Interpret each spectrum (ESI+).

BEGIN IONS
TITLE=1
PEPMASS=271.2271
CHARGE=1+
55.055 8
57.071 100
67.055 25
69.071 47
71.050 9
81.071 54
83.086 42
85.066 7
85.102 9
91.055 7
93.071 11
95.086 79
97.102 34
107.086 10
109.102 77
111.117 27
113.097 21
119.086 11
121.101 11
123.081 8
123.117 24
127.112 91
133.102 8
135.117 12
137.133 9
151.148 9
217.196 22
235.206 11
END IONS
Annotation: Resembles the [M+H-H2O]+ spectrum of 9,10-Dihydroxystearic acid (CCCCCCCCC(O)C(O)CCCCCCCC(=O)O, m/z 299.2581); the precursor differs by -C2H4. (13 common, 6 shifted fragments) That gives C16H31O3+. Treat the relationship as a lead only. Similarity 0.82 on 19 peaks. Retention 17.6 min.
Peak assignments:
m/z 55.055 C4H7+
m/z 57.071 C4H9+
m/z 67.055 C5H7+
m/z 69.071 C5H9+
m/z 81.071 C6H9+
m/z 83.086 C6H11+
m/z 85.102 C6H13+
m/z 95.086 C7H11+
m/z 97.102 C7H13+
m/z 109.102 C8H13+
m/z 111.117 C8H15+
m/z 113.097 C7H13O+
m/z 119.086 C9H11+
m/z 123.117 C9H15+
m/z 127.112 C8H15O+
m/z 133.102 C10H13+
m/z 217.196 C16H25+
m/z 235.206 C16H27O+

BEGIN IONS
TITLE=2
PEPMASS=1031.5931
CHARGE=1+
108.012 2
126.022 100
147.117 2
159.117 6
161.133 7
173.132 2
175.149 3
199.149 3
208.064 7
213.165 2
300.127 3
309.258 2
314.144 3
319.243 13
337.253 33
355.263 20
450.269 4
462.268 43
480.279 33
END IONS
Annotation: The ion is C52H91N2O14S2+. (p = 1.00). Retention 17.3 min.
Structure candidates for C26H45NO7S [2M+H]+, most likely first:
30% taurohyocholic acid, CC(CCC(=O)NCCS(=O)(=O)O)C1CCC2C3C(O)C(O)C4CC(O)CCC4(C)C3CCC12C
70% not listed
Peak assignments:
m/z 126.022 C2H8NO3S+
m/z 159.117 C12H15+
m/z 161.133 C12H17+
m/z 208.064 C7H14NO4S+
m/z 355.263 C24H35O2+

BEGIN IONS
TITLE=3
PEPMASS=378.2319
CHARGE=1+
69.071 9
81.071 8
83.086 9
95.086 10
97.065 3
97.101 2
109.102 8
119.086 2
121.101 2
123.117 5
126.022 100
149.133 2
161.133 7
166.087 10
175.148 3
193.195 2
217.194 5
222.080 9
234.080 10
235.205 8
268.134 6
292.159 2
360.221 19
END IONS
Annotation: Ion formula probably C18H36NO5S+. (p = 0.58). Retention 17.5 min.
Peak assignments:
m/z 69.071 C5H9+
m/z 81.071 C6H9+
m/z 83.086 C6H11+
m/z 95.086 C7H11+
m/z 109.102 C8H13+
m/z 123.117 C9H15+
m/z 126.022 C2H8NO3S+
m/z 161.133 C12H17+
m/z 166.087 C9H12NO2+
m/z 222.080 C8H16NO4S+
m/z 234.080 C9H16NO4S+
m/z 235.205 C16H27O+
m/z 360.221 C18H34NO4S+

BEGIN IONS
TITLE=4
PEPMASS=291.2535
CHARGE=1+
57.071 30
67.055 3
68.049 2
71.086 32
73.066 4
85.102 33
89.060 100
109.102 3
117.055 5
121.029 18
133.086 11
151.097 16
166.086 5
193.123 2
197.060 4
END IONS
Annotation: Ion C16H35O4+, likely [M+H]+ of C16H34O4; structure open. (p = 0.95). Retention 17.5 min.
Structure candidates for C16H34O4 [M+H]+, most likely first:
52% 2-[2-(2-decoxyethoxy)ethoxy]ethanol, CCCCCCCCCCOCCOCCOCCO
4% 2-[2-(2-decan-2-yloxyethoxy)ethoxy]ethanol, CCCCCCCCC(C)OCCOCCOCCO
44% not listed
Peak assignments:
m/z 57.071 C4H9+
m/z 71.086 C5H11+
m/z 85.102 C6H13+
m/z 117.055 C5H9O3+
m/z 151.097 C6H15O4+

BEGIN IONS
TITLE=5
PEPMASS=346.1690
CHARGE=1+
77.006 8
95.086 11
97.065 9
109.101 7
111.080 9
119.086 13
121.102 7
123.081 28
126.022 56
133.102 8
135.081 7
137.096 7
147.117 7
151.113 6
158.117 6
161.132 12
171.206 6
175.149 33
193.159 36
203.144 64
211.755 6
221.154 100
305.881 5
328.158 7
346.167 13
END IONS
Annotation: The ion is C16H28NO5S+. (p = 0.91). Retention 17.5 min.
Peak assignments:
m/z 77.006 C2H5OS+
m/z 95.086 C7H11+
m/z 97.065 C6H9O+
m/z 109.101 C8H13+
m/z 111.080 C7H11O+
m/z 119.086 C9H11+
m/z 121.102 C9H13+
m/z 123.081 C8H11O+
m/z 126.022 C2H8NO3S+
m/z 133.102 C10H13+
m/z 135.081 C9H11O+
m/z 137.096 C9H13O+
m/z 147.117 C11H15+
m/z 151.113 C10H15O+
m/z 161.132 C12H17+
m/z 175.149 C13H19+
m/z 193.159 C13H21O+
m/z 203.144 C14H19O+
m/z 221.154 C14H21O2+
m/z 328.158 C16H26NO4S+
m/z 346.167 C16H28NO5S+ (precursor)

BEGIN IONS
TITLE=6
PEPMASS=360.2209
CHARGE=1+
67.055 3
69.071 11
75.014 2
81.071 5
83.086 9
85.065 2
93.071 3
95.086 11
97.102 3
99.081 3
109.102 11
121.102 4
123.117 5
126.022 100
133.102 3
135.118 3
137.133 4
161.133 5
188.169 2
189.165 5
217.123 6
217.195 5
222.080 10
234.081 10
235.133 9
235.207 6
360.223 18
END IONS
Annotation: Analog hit: FA 18:2 amide of taurine | [M+H]+ | delta -28.0313 | -C2H4. (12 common, 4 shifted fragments) Likely C18H33NO4S, observed as [M+H]+. The scaffold is a hypothesis. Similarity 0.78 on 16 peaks. Retention 17.3 min.
Peak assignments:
m/z 67.055 C5H7+
m/z 69.071 C5H9+
m/z 81.071 C6H9+
m/z 83.086 C6H11+
m/z 93.071 C7H9+
m/z 95.086 C7H11+
m/z 97.102 C7H13+
m/z 109.102 C8H13+
m/z 121.102 C9H13+
m/z 123.117 C9H15+
m/z 126.022 C2H8NO3S+
m/z 133.102 C10H13+
m/z 135.118 C10H15+
m/z 137.133 C10H17+
m/z 161.133 C12H17+
m/z 189.165 C14H21+
m/z 217.195 C16H25+
m/z 235.207 C16H27O+
m/z 360.223 C18H34NO4S+ (precursor)

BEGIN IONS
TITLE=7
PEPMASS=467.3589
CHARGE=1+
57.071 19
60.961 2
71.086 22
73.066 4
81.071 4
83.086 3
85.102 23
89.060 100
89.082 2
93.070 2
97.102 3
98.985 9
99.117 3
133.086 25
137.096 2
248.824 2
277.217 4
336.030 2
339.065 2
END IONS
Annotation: Ion C24H51O8+, likely [M+H]+ of C24H50O8; structure open. Class: Organooxygen compounds. (p = 0.96). Retention 17.3 min.
Structure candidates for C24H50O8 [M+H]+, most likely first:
55% CCCCCCCCCCOCCOCCOCCOCCOCCOCCOCCO
45% not listed
Peak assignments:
m/z 57.071 C4H9+
m/z 71.086 C5H11+
m/z 85.102 C6H13+
m/z 89.060 C4H9O2+
m/z 133.086 C6H13O3+

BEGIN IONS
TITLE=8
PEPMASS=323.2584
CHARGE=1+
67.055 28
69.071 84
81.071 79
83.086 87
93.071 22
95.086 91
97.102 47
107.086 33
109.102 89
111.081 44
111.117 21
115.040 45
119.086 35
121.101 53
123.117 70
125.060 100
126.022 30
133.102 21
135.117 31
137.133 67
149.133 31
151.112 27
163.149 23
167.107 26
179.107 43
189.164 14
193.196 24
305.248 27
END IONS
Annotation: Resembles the [M+H-H2O]+ spectrum of FA 18:1 (m/z 265.2526); the precursor differs by +C2H2O2. (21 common, 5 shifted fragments) Ion formula C20H35O3+. The link is tentative. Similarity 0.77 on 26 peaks. Retention 17.6 min.
Peak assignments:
m/z 67.055 C5H7+
m/z 69.071 C5H9+
m/z 81.071 C6H9+
m/z 83.086 C6H11+
m/z 93.071 C7H9+
m/z 95.086 C7H11+
m/z 97.102 C7H13+
m/z 107.086 C8H11+
m/z 109.102 C8H13+
m/z 111.081 C7H11O+
m/z 111.117 C8H15+
m/z 115.040 C5H7O3+
m/z 121.101 C9H13+
m/z 123.117 C9H15+
m/z 125.060 C7H9O2+
m/z 135.117 C10H15+
m/z 137.133 C10H17+
m/z 149.133 C11H17+
m/z 163.149 C12H19+
m/z 167.107 C10H15O2+
m/z 179.107 C11H15O2+
m/z 305.248 C20H33O2+

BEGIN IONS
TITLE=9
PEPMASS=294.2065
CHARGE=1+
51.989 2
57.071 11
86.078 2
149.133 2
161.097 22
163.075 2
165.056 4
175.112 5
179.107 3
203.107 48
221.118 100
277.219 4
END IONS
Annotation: The ion is C17H28NO3+. Class: Benzene and substituted derivatives. (p = 1.00). Retention 17.5 min.
Peak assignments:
m/z 57.071 C4H9+
m/z 161.097 C11H13O+
m/z 175.112 C12H15O+
m/z 221.118 C13H17O3+

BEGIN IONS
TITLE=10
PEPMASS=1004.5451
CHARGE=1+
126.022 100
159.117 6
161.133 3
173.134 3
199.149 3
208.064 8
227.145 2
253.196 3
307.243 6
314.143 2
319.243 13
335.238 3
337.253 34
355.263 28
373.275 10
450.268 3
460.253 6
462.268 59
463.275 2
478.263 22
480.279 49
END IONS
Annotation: No confident match or formula. Retention 17.6 min.

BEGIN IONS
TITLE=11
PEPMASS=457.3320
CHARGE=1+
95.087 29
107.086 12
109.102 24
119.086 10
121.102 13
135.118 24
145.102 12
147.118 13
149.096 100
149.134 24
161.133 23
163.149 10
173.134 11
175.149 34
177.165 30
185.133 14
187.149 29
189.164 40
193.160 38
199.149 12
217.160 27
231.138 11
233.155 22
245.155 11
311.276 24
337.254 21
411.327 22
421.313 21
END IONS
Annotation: The ion is C29H45O4+. (p = 1.00). Retention 17.5 min.
Peak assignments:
m/z 95.087 C7H11+
m/z 107.086 C8H11+
m/z 109.102 C8H13+
m/z 119.086 C9H11+
m/z 121.102 C9H13+
m/z 135.118 C10H15+
m/z 145.102 C11H13+
m/z 147.118 C11H15+
m/z 149.096 C10H13O+
m/z 149.134 C11H17+
m/z 161.133 C12H17+
m/z 163.149 C12H19+
m/z 173.134 C13H17+
m/z 175.149 C13H19+
m/z 177.165 C13H21+
m/z 185.133 C14H17+
m/z 187.149 C14H19+
m/z 189.164 C14H21+
m/z 193.160 C13H21O+
m/z 199.149 C15H19+
m/z 217.160 C15H21O+
m/z 231.138 C15H19O2+
m/z 233.155 C15H21O2+
m/z 245.155 C16H21O2+
m/z 311.276 C23H35+
m/z 337.254 C24H33O+
m/z 411.327 C28H43O2+
m/z 421.313 C29H41O2+

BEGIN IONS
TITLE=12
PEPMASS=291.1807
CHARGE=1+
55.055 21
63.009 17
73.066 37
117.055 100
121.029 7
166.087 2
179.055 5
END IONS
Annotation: Ion C14H27O6+, likely [M+H]+ of C14H26O6; structure open. (p = 0.96). Retention 17.4 min.
Structure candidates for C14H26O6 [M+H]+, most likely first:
8% CC(OC(=O)OC(C)(C)C)C(C)OC(=O)OC(C)(C)C
4% CC(C)COC(=O)OC(C)C(C)OC(=O)OCC(C)C
4% butan-2-yl 3-butan-2-yloxycarbonyloxybutan-2-yl carbonate, CCC(C)OC(=O)OC(C)C(C)OC(=O)OC(C)CC
84% not listed
Peak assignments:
m/z 55.055 C4H7+
m/z 63.009 CH3O3+
m/z 73.066 C4H9O+
m/z 117.055 C5H9O3+
m/z 121.029 C7H5O2+
m/z 179.055 C6H11O6+

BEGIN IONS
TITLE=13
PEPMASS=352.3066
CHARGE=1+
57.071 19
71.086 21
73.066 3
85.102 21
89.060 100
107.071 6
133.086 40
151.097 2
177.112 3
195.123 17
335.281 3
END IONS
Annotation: Ion C18H42NO5+, likely [M+NH4]+ of C18H38O5; structure open. Class: Organooxygen compounds. (p = 0.95). Retention 17.5 min.
Structure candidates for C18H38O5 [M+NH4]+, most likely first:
32% 2-[2-[2-(2-decoxyethoxy)ethoxy]ethoxy]ethanol, CCCCCCCCCCOCCOCCOCCOCCO
5% 2-[2-[2-[2-(8-methylnonoxy)ethoxy]ethoxy]ethoxy]ethanol, CC(C)CCCCCCCOCCOCCOCCOCCO
63% not listed
Peak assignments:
m/z 57.071 C4H9+
m/z 71.086 C5H11+
m/z 85.102 C6H13+
m/z 107.071 C4H11O3+
m/z 195.123 C8H19O5+

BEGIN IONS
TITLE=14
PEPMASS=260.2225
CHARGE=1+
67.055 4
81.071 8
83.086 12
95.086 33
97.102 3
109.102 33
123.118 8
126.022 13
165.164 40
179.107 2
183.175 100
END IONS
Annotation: Ion C14H30NO3+, likely [M+NH4]+ of C14H26O3; structure open. (p = 0.88). Retention 17.4 min.
Peak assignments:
m/z 81.071 C6H9+
m/z 83.086 C6H11+
m/z 95.086 C7H11+
m/z 109.102 C8H13+
m/z 123.118 C9H15+
m/z 165.164 C12H21+
m/z 183.175 C12H23O+

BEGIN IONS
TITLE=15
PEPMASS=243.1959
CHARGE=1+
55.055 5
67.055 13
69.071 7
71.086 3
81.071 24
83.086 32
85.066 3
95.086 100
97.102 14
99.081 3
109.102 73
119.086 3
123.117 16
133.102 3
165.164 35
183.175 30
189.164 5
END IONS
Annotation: The ion is C14H27O3+. (p = 1.00). Retention 17.4 min.
Structure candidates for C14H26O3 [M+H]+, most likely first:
15% [(Z)-12-hydroxydodec-9-enyl] acetate, CC(=O)OCCCCCCCCC=CCCO
85% not listed
Peak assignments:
m/z 55.055 C4H7+
m/z 67.055 C5H7+
m/z 69.071 C5H9+
m/z 81.071 C6H9+
m/z 83.086 C6H11+
m/z 95.086 C7H11+
m/z 97.102 C7H13+
m/z 109.102 C8H13+
m/z 123.117 C9H15+
m/z 165.164 C12H21+
m/z 183.175 C12H23O+
m/z 189.164 C14H21+

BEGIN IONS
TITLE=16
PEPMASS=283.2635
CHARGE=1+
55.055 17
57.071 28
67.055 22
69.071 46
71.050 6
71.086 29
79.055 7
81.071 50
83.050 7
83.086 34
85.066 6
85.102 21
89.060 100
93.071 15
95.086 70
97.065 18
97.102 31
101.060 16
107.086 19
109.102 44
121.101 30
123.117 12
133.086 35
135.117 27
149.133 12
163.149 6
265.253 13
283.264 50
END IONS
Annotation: Ion C18H35O2+, likely [M+H]+ of C18H34O2; structure open. (p = 0.82). Retention 17.3 min.
Peak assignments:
m/z 55.055 C4H7+
m/z 57.071 C4H9+
m/z 67.055 C5H7+
m/z 69.071 C5H9+
m/z 71.050 C4H7O+
m/z 71.086 C5H11+
m/z 79.055 C6H7+
m/z 81.071 C6H9+
m/z 83.050 C5H7O+
m/z 83.086 C6H11+
m/z 85.066 C5H9O+
m/z 85.102 C6H13+
m/z 93.071 C7H9+
m/z 95.086 C7H11+
m/z 97.065 C6H9O+
m/z 97.102 C7H13+
m/z 101.060 C5H9O2+
m/z 107.086 C8H11+
m/z 109.102 C8H13+
m/z 121.101 C9H13+
m/z 123.117 C9H15+
m/z 135.117 C10H15+
m/z 149.133 C11H17+
m/z 265.253 C18H33O+
m/z 283.264 C18H35O2+ (precursor)

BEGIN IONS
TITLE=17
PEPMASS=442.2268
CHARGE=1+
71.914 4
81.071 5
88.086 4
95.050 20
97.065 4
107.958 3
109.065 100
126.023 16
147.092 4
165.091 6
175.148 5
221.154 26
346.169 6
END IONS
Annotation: Not annotated. Retention 17.6 min.

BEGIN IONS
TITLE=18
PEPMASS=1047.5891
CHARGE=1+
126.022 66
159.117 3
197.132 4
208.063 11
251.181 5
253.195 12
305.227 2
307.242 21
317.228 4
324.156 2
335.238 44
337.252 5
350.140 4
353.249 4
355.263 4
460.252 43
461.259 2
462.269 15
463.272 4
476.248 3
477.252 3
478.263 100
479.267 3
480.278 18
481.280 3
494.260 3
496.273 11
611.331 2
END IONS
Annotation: Unknown. Retention 17.3 min.

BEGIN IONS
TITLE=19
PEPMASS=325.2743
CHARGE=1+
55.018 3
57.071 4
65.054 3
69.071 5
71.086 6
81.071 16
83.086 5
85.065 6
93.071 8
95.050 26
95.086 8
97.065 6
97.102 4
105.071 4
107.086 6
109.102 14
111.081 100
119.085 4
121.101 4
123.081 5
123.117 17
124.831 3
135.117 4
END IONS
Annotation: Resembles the [M+H]+ spectrum of FA 20:2 (m/z 309.2788); the precursor differs by +O. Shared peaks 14, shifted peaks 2. Ion C20H37O3+, neutral C20H36O3. Treat the relationship as a lead only. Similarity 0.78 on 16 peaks. Retention 17.3 min.
Peak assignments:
m/z 81.071 C6H9+
m/z 83.086 C6H11+
m/z 85.065 C5H9O+
m/z 93.071 C7H9+
m/z 95.050 C6H7O+
m/z 95.086 C7H11+
m/z 97.065 C6H9O+
m/z 97.102 C7H13+
m/z 105.071 C8H9+
m/z 107.086 C8H11+
m/z 109.102 C8H13+
m/z 111.081 C7H11O+
m/z 119.085 C9H11+
m/z 121.101 C9H13+
m/z 123.081 C8H11O+
m/z 123.117 C9H15+
m/z 135.117 C10H15+

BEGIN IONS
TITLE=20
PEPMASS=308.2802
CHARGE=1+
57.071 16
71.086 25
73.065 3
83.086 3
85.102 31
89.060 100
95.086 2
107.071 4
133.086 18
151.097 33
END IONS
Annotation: Ion C16H38NO4+, likely [M+NH4]+ of C16H34O4; structure open. (p = 0.96). Retention 17.5 min.
Structure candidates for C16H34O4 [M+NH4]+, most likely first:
49% 2-[2-(2-decoxyethoxy)ethoxy]ethanol, CCCCCCCCCCOCCOCCOCCO
14% 2-[2-[2-(8-methylnonoxy)ethoxy]ethoxy]ethanol, CC(C)CCCCCCCOCCOCCOCCO
6% 2-[2-[2-(3-methylnonoxy)ethoxy]ethoxy]ethanol, CCCCCCC(C)CCOCCOCCOCCO
4% 2-[2-[2-(7-methylnonoxy)ethoxy]ethoxy]ethanol, CCC(C)CCCCCCOCCOCCOCCO
27% not listed
Peak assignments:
m/z 57.071 C4H9+
m/z 71.086 C5H11+
m/z 85.102 C6H13+
m/z 107.071 C4H11O3+
m/z 151.097 C6H15O4+

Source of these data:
Species: Mus musculus
MS platform: Q-Exactive
Study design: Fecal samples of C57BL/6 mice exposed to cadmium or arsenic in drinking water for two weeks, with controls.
Sample metadata: medium: drinking water; method: nanoLC Q-Exactive positive DDA; strain: C57BL/6; material: feces; time: 2 weeks exposure
Title: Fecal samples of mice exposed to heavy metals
